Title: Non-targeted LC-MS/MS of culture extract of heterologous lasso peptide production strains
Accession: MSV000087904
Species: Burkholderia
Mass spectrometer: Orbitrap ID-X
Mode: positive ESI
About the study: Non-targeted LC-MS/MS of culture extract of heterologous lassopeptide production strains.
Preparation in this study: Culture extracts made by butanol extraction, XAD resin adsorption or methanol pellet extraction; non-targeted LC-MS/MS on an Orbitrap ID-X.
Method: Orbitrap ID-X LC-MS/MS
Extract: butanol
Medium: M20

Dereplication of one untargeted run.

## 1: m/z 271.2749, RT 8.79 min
**vs (> 50 %)** 254.2480 [C16H32NO+ loss of NH3] 212.2374 [C14H30N+ loss of C2H5NO] 86.0598 [C4H8NO+]
**s (15–50 %)** 72.0442 [C3H6NO+] 225.2408 69.0697 [C5H9+]
**m (4–15 %)** 60.0443 [C2H6NO+] 83.0853 [C6H11+] 57.0697 [C4H9+] 226.2532 [C15H32N+ loss of CH3NO]
Interpretation: Composition C16H35N2O+; not identified further. (p = 0.97)

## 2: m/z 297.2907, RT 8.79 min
**vs (> 50 %)** 70.0648 [C4H8N+] 58.0649 [C3H8N+] 268.2638 [C17H34NO+ loss of CH3N]
**m (4–15 %)** 88.0753 [C4H10NO+] 57.0697 [C4H9+] 71.0853 [C5H11+]
**w (≤ 4 %)** 95.0852 297.2905 [C18H37N2O+ (precursor)] 81.0695 67.0540
Interpretation: Composition C18H37N2O+; not identified further. (p = 1.00)

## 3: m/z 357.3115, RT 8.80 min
**vs (> 50 %)** 212.2373 [C14H30N+] 86.0597 [C4H8NO+]
**s (15–50 %)** 268.2640 [C17H34NO+ loss of C3H7NO2]
**m (4–15 %)** 284.2374 104.0704 [C4H10NO2+] 112.0754 [C6H10NO+] 87.0438 [C4H7O2+] 357.3155 [C20H41N2O3+ (precursor)] 84.0805 [C5H10N+] 70.0648 [C4H8N+]
Interpretation: Likely formula C20H40N2O3 ([M+H]+, ion C20H41N2O3+). (p = 0.75)

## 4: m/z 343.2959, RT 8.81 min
**vs (> 50 %)** 115.0867 [C5H11N2O+] 70.0651 [C4H8N+]
**s (15–50 %)** 116.0707 [C5H10NO2+]
**m (4–15 %)** 133.0974 [C5H13N2O2+]
**w (≤ 4 %)** 326.2708 97.0761 [C5H9N2+] 95.0856 [C7H11+]
Interpretation: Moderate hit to Ornithine-C14:0, CCCCCCCCCCCCCC(=O)NC(CCCN)C(=O)O; C19H38N2O3 as [M+H]+. The formula is firmer than the structure. The spectrum does not place double bonds or branches.

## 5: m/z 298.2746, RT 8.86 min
**vs (> 50 %)** 70.0648 [C4H8N+]
**s (15–50 %)** 58.0649 [C3H8N+] 269.2675 88.0754 [C4H10NO+] 57.0697 [C4H9+]
**m (4–15 %)** 71.0682 59.0683 298.2755 [C18H36NO2+ (precursor)] 71.0852 [C5H11+] 95.0853 [C7H11+]
Interpretation: Composition C18H36NO2+; not identified further. (p = 0.99)

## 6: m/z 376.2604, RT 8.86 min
**vs (> 50 %)** 376.2601 [C21H34N3O3+ (precursor)]
**s (15–50 %)** 91.0542 [C7H7+] 302.1868 [C17H24N3O2+ loss of C4H10O] 209.1287 [C11H17N2O2+] 293.1866 [C16H25N2O3+ loss of C5H9N]
**m (4–15 %)** 292.2025 [C16H26N3O2+ loss of C5H8O] 284.2952 275.1761 [C16H23N2O2+] 218.1294 [C12H16N3O+]
**w (≤ 4 %)** 210.1131 [C11H16NO3+]
Interpretation: Composition C21H34N3O3+; not identified further. (p = 0.96)

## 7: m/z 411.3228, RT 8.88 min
**vs (> 50 %)** 298.2748 [C18H36NO2+] 70.0651 [C4H8N+] 88.0757 [C4H10NO+]
**s (15–50 %)** 157.0973 [C7H13N2O2+] 393.3120 [C23H41N2O3+ loss of H2O] 411.3227 [C23H43N2O4+ (precursor)] 112.0758 [C6H10NO+] 96.0444 [C5H6NO+] 110.0601 [C6H8NO+] 120.0809 [C8H10N+]
Interpretation: Composition C23H43N2O4+; not identified further. (p = 0.96)

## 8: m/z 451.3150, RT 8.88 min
**vs (> 50 %)** 179.0794 [C7H12N2NaO2+] 451.3147 [C23H44N2NaO5+ (precursor)]
**s (15–50 %)** 433.3047 [C23H42N2NaO4+ loss of H2O] 363.2982 [C20H40N2NaO2+ loss of C3H4O3] 379.2936 [C20H40N2NaO3+ loss of C3H4O2]
**m (4–15 %)** 415.2937 373.2839 151.0844 [C6H12N2NaO+] 389.2781 [C21H38N2NaO3+ loss of C2H6O2] 197.0897 [C7H14N2NaO3+]
Interpretation: Likely formula C23H44N2O5 ([M+Na]+, ion C23H44N2NaO5+). (p = 0.92)

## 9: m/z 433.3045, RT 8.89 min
**vs (> 50 %)** 415.2953 [C23H40N2NaO3+ loss of H2O] 433.3057 [C23H42N2NaO4+ (precursor)]
**m (4–15 %)** 397.2854 373.2842 389.2797 89.0595 318.2399 [C18H33NNaO2+] 120.0809 [C8H10N+] 292.2260
**w (≤ 4 %)** 119.0106
Interpretation: Composition C23H42N2NaO4+; not identified further. This ion alone may not settle the call. (p = 0.91)

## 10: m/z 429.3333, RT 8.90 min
**vs (> 50 %)** 157.0974 [C7H13N2O2+]
**s (15–50 %)** 112.0757 [C6H10NO+] 116.0706 [C5H10NO2+] 70.0651 [C4H8N+]
**m (4–15 %)** 175.1083 [C7H15N2O3+] 429.3347 [C23H45N2O5+ (precursor)] 114.0550 [C5H8NO2+] 158.0815 [C7H12NO3+] 84.0807 [C5H10N+] 411.3240
Interpretation: Composition C23H45N2O5+; not identified further. (p = 1.00)

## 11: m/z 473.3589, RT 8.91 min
**vs (> 50 %)** 201.1234 [C9H17N2O3+] 183.1129 [C9H15N2O2+] 148.0757 [C9H10NO+] 70.0651 [C4H8N+] 116.0705 [C5H10NO2+]
**s (15–50 %)** 473.3576 [C25H49N2O6+ (precursor)] 419.3272 [C25H43N2O3+ loss of 3 H2O] 115.0865 [C5H11N2O+] 294.2796 [C19H36NO+] 156.1019 [C8H14NO2+]
Interpretation: Likely formula C25H48N2O6 ([M+H]+, ion C25H49N2O6+). (p = 0.85)

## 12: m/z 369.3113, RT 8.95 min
**vs (> 50 %)** 115.0866 [C5H11N2O+]
**s (15–50 %)** 70.0650 [C4H8N+] 116.0900
**m (4–15 %)** 158.0814 [C7H12NO3+] 116.0705 [C5H10NO2+] 71.0684 71.0490 [C4H7O+]
**w (≤ 4 %)** 97.0759 112.0757 352.3012
Interpretation: Composition C21H41N2O3+; not identified further. Class: Carboxylic acids and derivatives. (p = 0.95)

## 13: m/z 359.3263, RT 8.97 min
**vs (> 50 %)** 70.0651 [C4H8N+]
**s (15–50 %)** 294.2794 [C19H36NO+ loss of CH7NO2] 100.0756 [C5H10NO+] 129.1022 [C6H13N2O+]
**m (4–15 %)** 323.3058 [C20H39N2O+ loss of 2 H2O] 88.0756 [C4H10NO+] 341.3162 [C20H41N2O2+ loss of H2O] 87.0916 [C4H11N2+] 84.0443 [C4H6NO+] 312.2899 [C19H38NO2+ loss of CH5NO]
Interpretation: Tentative composition C20H43N2O3+. (p = 0.68)

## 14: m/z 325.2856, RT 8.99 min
**vs (> 50 %)** 69.0696 [C5H9+] 325.2833 [C19H37N2O2+ (precursor)] 81.0696 [C6H9+] 95.0853 [C7H11+] 83.0852 [C6H11+]
**s (15–50 %)** 67.0540 [C5H7+] 97.1009 [C7H13+] 93.0696 [C7H9+] 121.1010 [C9H13+] 135.1167 [C10H15+]
Interpretation: Composition C19H37N2O2+; not identified further. (p = 0.94)

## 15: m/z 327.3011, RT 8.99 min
**vs (> 50 %)** 74.0598 [C3H8NO+] 82.0649 [C5H8N+] 86.0598 [C4H8NO+]
**s (15–50 %)** 100.0754 [C5H10NO+] 70.0649 [C4H8N+]
**m (4–15 %)** 309.2906 [C19H37N2O+ loss of H2O] 68.0493 [C4H6N+] 99.0914 [C5H11N2+] 95.0853 [C7H11+]
**w (≤ 4 %)** 284.2590
Interpretation: Likely formula C19H38N2O2 ([M+H]+, ion C19H39N2O2+). (p = 0.86)

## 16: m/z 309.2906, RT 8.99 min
**vs (> 50 %)** 82.0650 [C5H8N+]
**s (15–50 %)** 100.0756 [C5H10NO+] 70.0650 [C4H8N+]
**m (4–15 %)** 99.0916 [C5H11N2+] 309.2914 [C19H37N2O+ (precursor)]
**w (≤ 4 %)** 214.0762
Interpretation: Composition C19H37N2O+; not identified further. (p = 1.00)

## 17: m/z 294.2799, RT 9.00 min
**vs (> 50 %)** 58.0651 [C3H8N+]
**s (15–50 %)** 84.0443 [C4H6NO+] 69.0698 [C5H9+] 294.2808 [C19H36NO+ (precursor)]
**m (4–15 %)** 57.0698 [C4H9+] 271.1231 83.0854 [C6H11+] 81.0698 [C6H9+] 95.0855 [C7H11+] 126.0914 [C7H12NO+]
Interpretation: Composition C19H36NO+; not identified further. (p = 0.99) Possibly an in-source product of 13.

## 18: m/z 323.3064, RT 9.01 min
**vs (> 50 %)** 70.0651 [C4H8N+]
**s (15–50 %)** 294.2793 [C19H36NO+ loss of CH3N]
**m (4–15 %)** 88.0757 [C4H10NO+] 84.0444 [C4H6NO+] 69.0699 [C5H9+] 83.0855 [C6H11+] 126.0914 [C7H12NO+] 323.3058 [C20H39N2O+ (precursor)] 140.1071 [C8H14NO+] 81.0699 [C6H9+]
Interpretation: Tentative composition C20H39N2O+. This ion alone may not settle the call. (p = 0.76)

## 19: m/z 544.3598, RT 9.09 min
**vs (> 50 %)** 544.3585 [C27H50N3O8+ (precursor)] 115.0861 [C5H11N2O+]
**s (15–50 %)** 148.0599 [C5H10NO4+] 116.0702 [C5H10NO2+] 130.0494 [C5H8NO3+] 290.1347 [C11H20N3O6+] 84.0439 [C4H6NO+] 143.0810 [C6H11N2O2+]
**m (4–15 %)** 352.2845 [C21H38NO3+] 102.0545 [C4H8NO2+]
Interpretation: Likely formula C27H49N3O8 ([M+H]+, ion C27H50N3O8+). (p = 0.99)

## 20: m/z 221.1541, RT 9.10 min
**vs (> 50 %)** 55.0178 [C3H3O+]
**s (15–50 %)** 67.0541 [C5H7+] 55.0542 [C4H7+] 81.0697 [C6H9+] 95.0491 [C6H7O+] 141.0549 91.0541 [C7H7+] 95.0855 [C7H11+] 79.0541 [C6H7+] 93.0698 [C7H9+]
Interpretation: Composition C14H21O2+; not identified further. (p = 1.00)

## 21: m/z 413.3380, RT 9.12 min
**vs (> 50 %)** 115.0866 [C5H11N2O+]
**s (15–50 %)** 70.0650 [C4H8N+]
**m (4–15 %)** 116.0706 [C5H10NO2+]
**w (≤ 4 %)** 377.3183 395.3293 133.0974 [C5H13N2O2+] 141.0660 97.0760 [C5H9N2+] 413.3398 [C23H45N2O4+ (precursor)]
Interpretation: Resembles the [M+H]+ spectrum of FA 16:1 amide of ornithine (m/z 369.3112); the precursor differs by +C2H4O. Likely C23H44N2O4, observed as [M+H]+.

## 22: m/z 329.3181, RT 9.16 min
**vs (> 50 %)** 70.0648 [C4H8N+]
**s (15–50 %)** 282.2794 [C18H36NO+ loss of CH5NO] 112.0753 [C6H10NO+]
**m (4–15 %)** 88.0753 [C4H10NO+] 311.3065 [C19H39N2O+ loss of H2O] 129.1019 [C6H13N2O+]
**w (≤ 4 %)** 177.1271 205.1224 95.0852 212.2369
Interpretation: Likely formula C19H40N2O2 ([M+H]+, ion C19H41N2O2+). (p = 0.77)

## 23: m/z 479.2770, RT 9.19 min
**vs (> 50 %)** 325.2741 [C20H37O3+] 155.0105 [C3H8O5P+]
**s (15–50 %)** 98.9842 [H4O4P+]
**m (4–15 %)** 95.0855 [C7H11+] 81.0699 [C6H9+] 69.0699 [C5H9+] 83.0856 [C6H11+] 251.2374 [C17H31O+] 135.1169 [C10H15+] 121.1012 [C9H13+]
Interpretation: Composition C23H44O8P+; not identified further. (p = 0.91)

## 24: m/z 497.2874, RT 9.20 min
**vs (> 50 %)** 325.2737 [C20H37O3+]
**s (15–50 %)** 407.3245
**m (4–15 %)** 155.0103 [C3H8O5P+] 98.9841 [H4O4P+] 81.0699 [C6H9+] 95.0855 [C7H11+] 69.0699 [C5H9+] 83.0855 [C6H11+]
**w (≤ 4 %)** 121.1012 251.2373
Interpretation: Likely formula C23H45O9P ([M+H]+, ion C23H46O9P+). (p = 0.95)

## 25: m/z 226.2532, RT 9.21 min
**vs (> 50 %)** 55.0540 [C4H7+] 69.0696 [C5H9+]
**s (15–50 %)** 226.2531 [C15H32N+ (precursor)] 83.0852 [C6H11+] 57.0697 [C4H9+] 97.1009 [C7H13+]
**m (4–15 %)** 71.0853 [C5H11+] 67.0540 [C5H7+] 152.1063
**w (≤ 4 %)** 85.1008
Interpretation: Composition C15H32N+; not identified further. (p = 1.00)

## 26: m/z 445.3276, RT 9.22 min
**vs (> 50 %)** 173.0922 [C7H13N2O3+]
**s (15–50 %)** 128.0706 [C6H10NO2+] 116.0706 [C5H10NO2+] 70.0651 [C4H8N+]
**m (4–15 %)** 191.1028 [C7H15N2O4+] 445.3275 [C23H45N2O6+ (precursor)] 155.0815 [C7H11N2O2+] 427.3173 [C23H43N2O5+ loss of H2O] 99.0916 [C5H11N2+] 409.3068 [C23H41N2O4+ loss of 2 H2O]
Interpretation: Likely formula C23H44N2O6 ([M+H]+, ion C23H45N2O6+). (p = 0.99)

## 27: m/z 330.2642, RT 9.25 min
**vs (> 50 %)** 270.2430 [C16H32NO2+ loss of C2H4O2]
**s (15–50 %)** 224.2370 [C15H30N+]
**m (4–15 %)** 76.0389 [C2H6NO2+] 98.0961 [C6H12N+] 84.0804 [C5H10N+] 102.0543 [C4H8NO2+] 270.2763 81.0696 [C6H9+]
**w (≤ 4 %)** 70.0650 112.1117
Interpretation: Likely formula C18H35NO4 ([M+H]+, ion C18H36NO4+). (p = 0.99)

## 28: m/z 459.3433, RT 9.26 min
**vs (> 50 %)** 116.0705 [C5H10NO2+] 187.1077 [C8H15N2O3+]
**s (15–50 %)** 205.1185 [C8H17N2O4+] 142.0862 [C7H12NO2+] 459.3425 [C24H47N2O6+ (precursor)] 70.0650 [C4H8N+] 96.0806 [C6H10N+] 413.3377 [C23H45N2O4+ loss of CH2O2]
**m (4–15 %)** 141.1022 [C7H13N2O+] 159.1128 [C7H15N2O2+]
Interpretation: Likely formula C24H46N2O6 ([M+H]+, ion C24H47N2O6+). Class: Carboxylic acids and derivatives. (p = 0.98)

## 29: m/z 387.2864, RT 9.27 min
**vs (> 50 %)** 98.0598 [C5H8NO+] 161.0921 [C6H13N2O3+]
**s (15–50 %)** 70.0649 [C4H8N+] 115.0864 [C5H11N2O+]
**m (4–15 %)** 143.0815 [C6H11N2O2+] 116.0704 [C5H10NO2+]
**w (≤ 4 %)** 69.0697 [C5H9+]
Interpretation: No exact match. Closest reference: 3-hydroxytetradecanoyl L-2-aminoadipic acid, CCCCCCCCCCCC(O)CC(=O)NC(CCCC(=O)O)C(=O)O ([M+H]+ 388.2694), shifted by -0.9840 (+HN -O). Ion C20H39N2O5+, neutral C20H38N2O5. Treat the relationship as a lead only.

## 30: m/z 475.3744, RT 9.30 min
**vs (> 50 %)** 148.0757 [C9H10NO+] 421.3426 [C25H45N2O3+ loss of 3 H2O]
**s (15–50 %)** 296.2952 [C19H38NO+] 70.0651 [C4H8N+] 144.0656 [C6H10NO3+] 166.0864 [C9H12NO2+] 81.0335 [C5H5O+] 475.3738 [C25H51N2O6+ (precursor)] 403.3322 [C25H43N2O2+ loss of H8O4] 86.0600 [C4H8NO+]
Interpretation: Likely formula C25H50N2O6 ([M+H]+, ion C25H51N2O6+). (p = 0.94)

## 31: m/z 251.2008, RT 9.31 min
**vs (> 50 %)** 57.0698 [C4H9+]
**s (15–50 %)** 81.0697 [C6H9+] 79.0541 [C6H7+]
**m (4–15 %)** 107.0855 [C8H11+] 93.0698 [C7H9+] 67.0541 [C5H7+] 109.0647 [C7H9O+] 121.1011 [C9H13+] 109.1011 [C8H13+] 97.0647 [C6H9O+]
Interpretation: Likely formula C16H26O2 ([M+H]+, ion C16H27O2+). (p = 0.85)

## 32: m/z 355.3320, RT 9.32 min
**vs (> 50 %)** 70.0652 [C4H8N+]
**s (15–50 %)** 88.0757 [C4H10NO+] 308.2949 [C20H38NO+ loss of CH5NO]
**m (4–15 %)** 337.3211 [C21H41N2O+ loss of H2O]
**w (≤ 4 %)** 87.0917 84.0445 338.3049 69.0699 154.1228 95.0855
Interpretation: Likely formula C21H42N2O2 ([M+H]+, ion C21H43N2O2+). (p = 0.86)

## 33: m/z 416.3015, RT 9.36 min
**vs (> 50 %)** 144.0653 [C6H10NO3+]
**s (15–50 %)** 126.0547 [C6H8NO2+] 96.0442 [C5H6NO+] 350.2691 [C21H36NO3+ loss of CH6O3]
**m (4–15 %)** 84.0442 [C4H6NO+] 109.0282 [C6H5O2+] 332.2585 [C21H34NO2+ loss of CH8O4] 98.0598 [C5H8NO+]
**w (≤ 4 %)** 99.0438 162.0759
Interpretation: Tentative composition C22H42NO6+. (p = 0.66)

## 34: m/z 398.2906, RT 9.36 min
**vs (> 50 %)** 144.0651 [C6H10NO3+]
**s (15–50 %)** 96.0440 [C5H6NO+] 126.0546 [C6H8NO2+]
**m (4–15 %)** 350.2690 [C21H36NO3+ loss of CH4O2] 109.0280 [C6H5O2+] 98.0597 [C5H8NO+] 84.0440 [C4H6NO+] 99.0437 [C5H7O2+]
**w (≤ 4 %)** 332.2582 71.0488
Interpretation: Composition C22H40NO5+; not identified further. (p = 0.99)

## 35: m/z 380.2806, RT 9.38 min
**vs (> 50 %)** 96.0443 [C5H6NO+] 126.0550 [C6H8NO2+] 144.0656 [C6H10NO3+]
**s (15–50 %)** 98.0600 [C5H8NO+] 350.2701 [C21H36NO3+ loss of CH2O]
**m (4–15 %)** 332.2596 [C21H34NO2+ loss of CH4O2] 69.0333 [C4H5O+] 69.0697 [C5H9+] 108.0443 [C6H6NO+] 109.0283 [C6H5O2+]
Interpretation: Composition C22H38NO4+; not identified further. (p = 0.99)

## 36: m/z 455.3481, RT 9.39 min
**vs (> 50 %)** 326.3056 [C20H40NO2+] 70.0650 [C4H8N+] 88.0755 [C4H10NO+]
**s (15–50 %)** 144.0655 [C6H10NO3+] 455.3479 [C25H47N2O5+ (precursor)] 437.3380 [C25H45N2O4+ loss of H2O] 296.2953 [C19H38NO+] 200.0918 [C9H14NO4+] 160.0604 [C6H10NO4+]
**m (4–15 %)** 112.0392 [C5H6NO2+]
Interpretation: Tentative composition C25H47N2O5+. (p = 0.77)

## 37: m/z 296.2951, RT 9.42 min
**vs (> 50 %)** 58.0654 [C3H8N+]
**s (15–50 %)** 138.0561 296.2977 [C19H38NO+ (precursor)] 57.0702 [C4H9+]
**m (4–15 %)** 71.0859 [C5H11+] 67.0545 [C5H7+] 173.1553
Interpretation: Composition C19H38NO+; not identified further. (p = 1.00)

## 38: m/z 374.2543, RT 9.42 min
**vs (> 50 %)** 130.0499 [C5H8NO3+] 148.0605 [C5H10NO4+] 84.0443 [C4H6NO+]
**s (15–50 %)** 102.0549 [C4H8NO2+]
**m (4–15 %)** 69.0698 [C5H9+] 121.1012 [C9H13+] 91.0542 [C7H7+] 83.0854 [C6H11+] 97.1011 [C7H13+]
**w (≤ 4 %)** 191.1799
Interpretation: Likely formula C19H35NO6 ([M+H]+, ion C19H36NO6+). (p = 1.00).
Candidates for C19H35NO6 [M+H]+, with the chance of each: 3-hydroxytetradecanoyl glutamic acid, CCCCCCCCCCCC(O)CC(=O)NC(CCC(=O)O)C(=O)O (in silico), p=0.12; other, p=0.88
